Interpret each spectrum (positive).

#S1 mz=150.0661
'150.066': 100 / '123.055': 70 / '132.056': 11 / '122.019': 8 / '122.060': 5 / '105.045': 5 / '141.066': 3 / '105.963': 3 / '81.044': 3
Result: Likely formula C7H7N3O ([M+H]+, ion C7H8N3O+). tR 447 s.
Peak assignments: 150.066 C7H8N3O+ precursor; 132.056 C7H6N3+ (loss of H2O); 123.055 C6H7N2O+ (loss of HCN); 105.045 C6H5N2+ (loss of CH3NO); 81.044 C4H5N2+ (loss of C3H3NO)

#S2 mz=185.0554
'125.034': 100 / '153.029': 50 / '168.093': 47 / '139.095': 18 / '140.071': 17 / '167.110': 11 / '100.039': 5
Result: Likely formula C7H8N2O4 ([M+H]+, ion C7H9N2O4+). tR 443 s.
Peak assignments: 153.029 C6H5N2O3+ (loss of CH4O); 125.034 C5H5N2O2+ (loss of C2H4O2); 100.039 C4H6NO2+ (loss of C3H3NO2)
Possible structures for C7H8N2O4 [M+H]+ (probability): COC(=O)N1N=CC2C=CC1OO2, p=16%; methyl 2-(4-hydroxy-6-oxo-1H-pyrimidin-5-yl)acetate, COC(=O)Cc1c(O)nc[nH]c1=O, p=4%; something else, p=80%

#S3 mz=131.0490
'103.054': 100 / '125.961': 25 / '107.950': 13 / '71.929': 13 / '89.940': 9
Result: Ion formula C9H7O+; adduct and structure open. tR 443 s.
Peak assignments: 103.054 C8H7+ (loss of CO)

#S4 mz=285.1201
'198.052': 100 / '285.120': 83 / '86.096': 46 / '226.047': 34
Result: Ion formula C14H18N2NaO3+; adduct and structure open. Another ion of the same compound would help confirm this. tR 442 s.
Peak assignments: 285.120 C14H18N2NaO3+ precursor; 226.047 C11H9NNaO3+ (loss of C3H9N); 198.052 C10H9NNaO2+ (loss of C4H9NO); 86.096 C5H12N+

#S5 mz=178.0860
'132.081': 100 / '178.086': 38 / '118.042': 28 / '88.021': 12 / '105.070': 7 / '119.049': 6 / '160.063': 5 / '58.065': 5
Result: Ion formula C10H12NO2+; adduct and structure open. tR 445 s.
Peak assignments: 178.086 C10H12NO2+ precursor; 132.081 C9H10N+ (loss of CH2O2); 119.049 C8H7O+ (loss of C2H5NO); 118.042 C8H6O+•; 105.070 C8H9+ (loss of C2H3NO2); 58.065 C3H8N+

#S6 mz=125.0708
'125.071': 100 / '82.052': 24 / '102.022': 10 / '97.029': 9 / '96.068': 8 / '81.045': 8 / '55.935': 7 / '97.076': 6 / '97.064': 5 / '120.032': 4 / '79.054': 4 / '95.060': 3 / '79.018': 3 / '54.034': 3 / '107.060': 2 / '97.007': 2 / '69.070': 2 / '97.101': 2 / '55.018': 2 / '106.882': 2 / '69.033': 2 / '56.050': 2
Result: Ion formula C6H9N2O+; adduct and structure open. tR 447 s.
Peak assignments: 125.071 C6H9N2O+ precursor; 107.060 C6H7N2+ (loss of H2O); 97.076 C5H9N2+ (loss of CO); 95.060 C5H7N2+ (loss of CH2O); 81.045 C4H5N2+ (loss of C2H4O); 79.018 C5H3O+ (loss of CH6N2); 69.070 C5H9+ (loss of CN2O); 69.033 C4H5O+ (loss of C2H4N2); 56.050 C3H6N+ (loss of C3H3NO); 55.018 C3H3O+ (loss of C3H6N2); 54.034 C3H4N+ (loss of C3H5NO)

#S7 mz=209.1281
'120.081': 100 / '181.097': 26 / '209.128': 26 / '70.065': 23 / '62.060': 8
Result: Ion formula C11H17N2O2+; adduct and structure open. tR 452 s.
Peak assignments: 209.128 C11H17N2O2+ precursor; 181.097 C9H13N2O2+ (loss of C2H4); 120.081 C8H10N+ (loss of C3H7NO2); 70.065 C4H8N+; 62.060 C2H8NO+

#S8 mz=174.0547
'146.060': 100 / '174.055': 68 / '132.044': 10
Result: Ion formula C10H8NO2+; adduct and structure open. tR 441 s.
Peak assignments: 174.055 C10H8NO2+ precursor; 146.060 C9H8NO+ (loss of CO); 132.044 C8H6NO+ (loss of C2H2O)

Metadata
Species: Homo sapiens
Material: cord serum
Method: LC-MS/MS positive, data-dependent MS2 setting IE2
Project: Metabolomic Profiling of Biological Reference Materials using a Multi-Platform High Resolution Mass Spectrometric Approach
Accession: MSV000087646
